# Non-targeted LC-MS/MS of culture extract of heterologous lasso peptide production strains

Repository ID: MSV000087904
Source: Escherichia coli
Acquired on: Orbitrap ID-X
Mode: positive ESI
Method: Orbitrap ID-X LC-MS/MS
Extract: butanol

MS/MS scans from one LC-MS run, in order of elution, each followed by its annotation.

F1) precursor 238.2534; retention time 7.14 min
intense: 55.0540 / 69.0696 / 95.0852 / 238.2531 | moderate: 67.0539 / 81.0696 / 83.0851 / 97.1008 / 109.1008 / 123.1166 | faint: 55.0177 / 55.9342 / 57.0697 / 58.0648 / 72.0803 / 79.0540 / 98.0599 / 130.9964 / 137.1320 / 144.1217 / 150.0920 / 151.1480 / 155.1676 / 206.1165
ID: The ion is C16H32N+. Estimated probability 1.00.
Peak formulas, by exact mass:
  55.0540 = C4H7+
  57.0697 = C4H9+
  58.0648 = C3H8N+
  67.0539 = C5H7+
  69.0696 = C5H9+
  72.0803 = C4H10N+
  79.0540 = C6H7+
  81.0696 = C6H9+
  83.0851 = C6H11+
  95.0852 = C7H11+
  97.1008 = C7H13+
  109.1008 = C8H13+
  123.1166 = C9H15+
  137.1320 = C10H17+
  151.1480 = C11H19+
  238.2531 = C16H32N+ (precursor)

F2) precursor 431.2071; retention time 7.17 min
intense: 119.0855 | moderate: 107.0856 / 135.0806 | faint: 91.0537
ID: The ion is C24H31O7+. Estimated probability 0.98.
Peak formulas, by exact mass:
  91.0537 = C7H7+
  107.0856 = C8H11+
  119.0855 = C9H11+
  135.0806 = C9H11O+

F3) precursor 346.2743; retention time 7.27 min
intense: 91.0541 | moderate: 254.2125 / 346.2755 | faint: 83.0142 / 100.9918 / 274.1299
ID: The ion is C22H36NO2+. Estimated probability 0.99.
Peak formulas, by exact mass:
  91.0541 = C7H7+
  346.2755 = C22H36NO2+ (precursor)

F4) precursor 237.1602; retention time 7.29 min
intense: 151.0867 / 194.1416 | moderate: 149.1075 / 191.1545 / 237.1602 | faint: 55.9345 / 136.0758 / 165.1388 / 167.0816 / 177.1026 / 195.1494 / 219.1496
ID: Ion C13H21N2O2+, likely [M+H]+ of C13H20N2O2; structure open. Estimated probability 0.73.
Peak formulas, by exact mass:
  149.1075 = C9H13N2+
  151.0867 = C8H11N2O+
  177.1026 = C10H13N2O+
  191.1545 = C12H19N2+
  194.1416 = C11H18N2O+•
  219.1496 = C13H19N2O+
  237.1602 = C13H21N2O2+ (precursor)

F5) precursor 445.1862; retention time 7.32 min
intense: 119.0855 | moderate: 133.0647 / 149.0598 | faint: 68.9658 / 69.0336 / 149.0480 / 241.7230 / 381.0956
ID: Ion C24H29O8+, likely [M+H]+ of C24H28O8; structure open. Estimated probability 0.89.
Peak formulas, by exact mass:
  119.0855 = C9H11+
  133.0647 = C9H9O+
  149.0598 = C9H9O2+

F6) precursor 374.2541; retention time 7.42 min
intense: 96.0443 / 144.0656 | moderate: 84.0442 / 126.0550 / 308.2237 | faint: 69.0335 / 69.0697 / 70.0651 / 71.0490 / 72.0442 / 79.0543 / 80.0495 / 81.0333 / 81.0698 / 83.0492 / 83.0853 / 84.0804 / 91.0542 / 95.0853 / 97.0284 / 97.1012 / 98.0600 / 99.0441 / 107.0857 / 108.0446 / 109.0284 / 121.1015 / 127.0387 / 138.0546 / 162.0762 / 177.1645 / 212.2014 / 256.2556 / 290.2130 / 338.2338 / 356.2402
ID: The ion is C19H36NO6+. Estimated probability 0.93.
Peak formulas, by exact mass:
  69.0697 = C5H9+
  84.0442 = C4H6NO+
  96.0443 = C5H6NO+
  98.0600 = C5H8NO+
  99.0441 = C5H7O2+
  109.0284 = C6H5O2+
  126.0550 = C6H8NO2+
  144.0656 = C6H10NO3+

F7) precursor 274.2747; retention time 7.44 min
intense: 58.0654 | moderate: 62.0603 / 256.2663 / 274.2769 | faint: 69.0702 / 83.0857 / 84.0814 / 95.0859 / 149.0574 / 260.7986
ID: Ion C16H36NO2+, likely [M+H]+ of C16H35NO2; structure open. Estimated probability 0.84.
Possible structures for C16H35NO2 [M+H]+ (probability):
  0.10 2-hydroxy-N,N-dimethyltetradecan-1-amine oxide, CCCCCCCCCCCCC(O)C[N+](C)(C)[O-]
  0.10 14-hydroxy-N,N-dimethyltetradecan-1-amine oxide, C[N+](C)([O-])CCCCCCCCCCCCCCO
  0.80 something else
Peak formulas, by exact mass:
  58.0654 = C3H8N+
  62.0603 = C2H8NO+
  69.0702 = C5H9+
  274.2769 = C16H36NO2+ (precursor)

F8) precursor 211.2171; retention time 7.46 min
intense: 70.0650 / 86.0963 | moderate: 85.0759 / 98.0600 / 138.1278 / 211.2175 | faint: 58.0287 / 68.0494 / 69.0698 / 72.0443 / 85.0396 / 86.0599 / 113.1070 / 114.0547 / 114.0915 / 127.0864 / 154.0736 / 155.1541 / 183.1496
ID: The ion is C13H27N2+. Estimated probability 0.98.
Peak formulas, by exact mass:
  70.0650 = C4H8N+
  85.0759 = C4H9N2+
  86.0963 = C5H12N+
  138.1278 = C9H16N+
  211.2175 = C13H27N2+ (precursor)

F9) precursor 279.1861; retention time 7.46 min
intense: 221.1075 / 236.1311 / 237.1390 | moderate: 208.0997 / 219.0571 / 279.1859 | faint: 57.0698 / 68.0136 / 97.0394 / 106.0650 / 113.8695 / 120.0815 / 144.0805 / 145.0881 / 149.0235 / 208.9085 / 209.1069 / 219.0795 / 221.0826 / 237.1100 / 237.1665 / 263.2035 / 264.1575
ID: Ion C19H23N2+, likely [M+H]+ of C19H22N2; structure open. Estimated probability 0.90.
Possible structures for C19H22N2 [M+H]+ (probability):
  0.10 CCN(c1ccc(-c2cc3ccccc3[nH]2)cc1)C(C)C (in silico)
  0.90 something else
Peak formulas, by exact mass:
  208.0997 = C14H12N2+•
  221.1075 = C15H13N2+
  236.1311 = C16H16N2+•
  237.1390 = C16H17N2+
  279.1859 = C19H23N2+ (precursor)

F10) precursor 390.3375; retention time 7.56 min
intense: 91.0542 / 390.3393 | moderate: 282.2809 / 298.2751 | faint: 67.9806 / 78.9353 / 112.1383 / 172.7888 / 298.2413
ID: The ion is C25H44NO2+. Estimated probability 0.98.
Possible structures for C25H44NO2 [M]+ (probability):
  0.16 benzyl-bis(2-hydroxyethyl)-[(E)-tetradec-1-enyl]azanium, CCCCCCCCCCCCC=C[N+](CCO)(CCO)Cc1ccccc1
  0.14 C[N+](C)(CCCCCCCCCCCCCCCC(=O)O)Cc1ccccc1 (in silico)
  0.70 something else
Peak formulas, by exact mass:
  91.0542 = C7H7+
  390.3393 = C25H44NO2+ (precursor)

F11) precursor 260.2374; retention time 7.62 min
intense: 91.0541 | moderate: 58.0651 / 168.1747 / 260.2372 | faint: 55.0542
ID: Ion C18H30N+, likely [M+H]+ of C18H29N; structure open. Estimated probability 0.93.
Possible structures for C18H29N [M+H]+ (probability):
  0.06 N-benzyl-5-cyclohexylpentan-1-amine, c1ccc(CNCCCCCC2CCCCC2)cc1
  0.04 N-benzyl-N-methyldec-9-en-1-amine, C=CCCCCCCCCN(C)Cc1ccccc1
  0.90 something else
Peak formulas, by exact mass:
  58.0651 = C3H8N+
  91.0541 = C7H7+
  168.1747 = C11H22N+
  260.2372 = C18H30N+ (precursor)

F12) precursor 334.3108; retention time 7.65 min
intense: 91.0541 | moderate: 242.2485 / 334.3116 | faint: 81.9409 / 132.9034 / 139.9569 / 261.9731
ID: The ion is C22H40NO+. Class: Benzene and substituted derivatives. Estimated probability 1.00.
Peak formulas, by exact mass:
  91.0541 = C7H7+
  242.2485 = C15H32NO+
  334.3116 = C22H40NO+ (precursor)

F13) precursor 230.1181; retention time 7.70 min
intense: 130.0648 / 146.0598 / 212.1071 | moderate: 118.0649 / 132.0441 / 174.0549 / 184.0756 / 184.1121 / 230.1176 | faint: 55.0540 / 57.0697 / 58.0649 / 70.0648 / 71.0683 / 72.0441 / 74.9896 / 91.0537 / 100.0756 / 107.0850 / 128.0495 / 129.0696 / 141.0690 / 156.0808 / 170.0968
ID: The ion is C14H16NO2+. Estimated probability 1.00.
Peak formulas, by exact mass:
  55.0540 = C4H7+
  70.0648 = C4H8N+
  72.0441 = C3H6NO+
  118.0649 = C8H8N+
  129.0696 = C10H9+
  130.0648 = C9H8N+
  132.0441 = C8H6NO+
  141.0690 = C11H9+
  146.0598 = C9H8NO+
  156.0808 = C11H10N+
  170.0968 = C12H12N+
  174.0549 = C10H8NO2+
  184.0756 = C12H10NO+
  184.1121 = C13H14N+
  212.1071 = C14H14NO+
  230.1176 = C14H16NO2+ (precursor)

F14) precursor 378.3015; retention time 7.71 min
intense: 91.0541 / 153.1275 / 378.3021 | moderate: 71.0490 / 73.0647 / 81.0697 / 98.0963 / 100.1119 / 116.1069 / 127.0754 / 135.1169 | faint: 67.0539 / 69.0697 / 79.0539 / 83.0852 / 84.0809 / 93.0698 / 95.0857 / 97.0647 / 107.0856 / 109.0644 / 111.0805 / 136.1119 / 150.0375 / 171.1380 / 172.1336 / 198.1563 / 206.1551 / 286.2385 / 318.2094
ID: The ion is C23H40NO3+. Estimated probability 1.00.
Peak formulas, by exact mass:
  69.0697 = C5H9+
  71.0490 = C4H7O+
  73.0647 = C4H9O+
  81.0697 = C6H9+
  91.0541 = C7H7+
  97.0647 = C6H9O+
  98.0963 = C6H12N+
  100.1119 = C6H14N+
  107.0856 = C8H11+
  116.1069 = C6H14NO+
  127.0754 = C7H11O2+
  135.1169 = C10H15+
  136.1119 = C9H14N+
  153.1275 = C10H17O+
  171.1380 = C10H19O2+
  378.3021 = C23H40NO3+ (precursor)

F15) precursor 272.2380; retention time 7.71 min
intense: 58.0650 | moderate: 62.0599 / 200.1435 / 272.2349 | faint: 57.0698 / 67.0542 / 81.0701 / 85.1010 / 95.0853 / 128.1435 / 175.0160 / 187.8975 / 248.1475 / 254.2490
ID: The ion is best explained as C19H30N+.
Peak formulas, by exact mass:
  57.0698 = C4H9+
  58.0650 = C3H8N+
  85.1010 = C6H13+
  128.1435 = C8H18N+
  200.1435 = C14H18N+
  272.2349 = C19H30N+ (precursor)

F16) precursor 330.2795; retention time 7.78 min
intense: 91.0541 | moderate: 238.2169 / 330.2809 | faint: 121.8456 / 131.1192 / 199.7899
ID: The ion is C22H36NO+. Estimated probability 1.00.
Possible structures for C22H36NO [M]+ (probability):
  0.10 CC1(C)C2CCC(CCOCC[N+](C)(C)Cc3ccccc3)C1C2
  0.90 something else
Peak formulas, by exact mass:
  91.0541 = C7H7+
  238.2169 = C15H28NO+
  330.2809 = C22H36NO+ (precursor)

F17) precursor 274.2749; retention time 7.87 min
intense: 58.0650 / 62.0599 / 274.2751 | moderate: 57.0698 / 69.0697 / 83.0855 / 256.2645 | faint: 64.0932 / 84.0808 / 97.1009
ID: Ion C16H36NO2+, likely [M+H]+ of C16H35NO2; structure open. Estimated probability 0.83.
Possible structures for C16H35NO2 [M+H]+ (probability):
  0.10 2-hydroxy-N,N-dimethyltetradecan-1-amine oxide, CCCCCCCCCCCCC(O)C[N+](C)(C)[O-]
  0.10 14-hydroxy-N,N-dimethyltetradecan-1-amine oxide, C[N+](C)([O-])CCCCCCCCCCCCCCO
  0.80 something else
Peak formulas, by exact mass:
  57.0698 = C4H9+
  58.0650 = C3H8N+
  62.0599 = C2H8NO+
  69.0697 = C5H9+
  83.0855 = C6H11+
  84.0808 = C5H10N+
  97.1009 = C7H13+
  274.2751 = C16H36NO2+ (precursor)

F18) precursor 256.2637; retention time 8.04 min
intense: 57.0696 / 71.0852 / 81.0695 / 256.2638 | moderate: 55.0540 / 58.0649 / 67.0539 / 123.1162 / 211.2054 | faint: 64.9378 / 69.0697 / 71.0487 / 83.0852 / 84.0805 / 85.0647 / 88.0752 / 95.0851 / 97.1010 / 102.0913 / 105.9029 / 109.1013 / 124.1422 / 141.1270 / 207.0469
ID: Ion C16H34NO+, likely [M+H]+ of C16H33NO; structure open. Estimated probability 0.98.
Peak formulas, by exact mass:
  55.0540 = C4H7+
  57.0696 = C4H9+
  58.0649 = C3H8N+
  67.0539 = C5H7+
  69.0697 = C5H9+
  71.0487 = C4H7O+
  71.0852 = C5H11+
  81.0695 = C6H9+
  83.0852 = C6H11+
  84.0805 = C5H10N+
  85.0647 = C5H9O+
  88.0752 = C4H10NO+
  95.0851 = C7H11+
  97.1010 = C7H13+
  102.0913 = C5H12NO+
  109.1013 = C8H13+
  123.1162 = C9H15+
  141.1270 = C9H17O+
  211.2054 = C14H27O+
  256.2638 = C16H34NO+ (precursor)
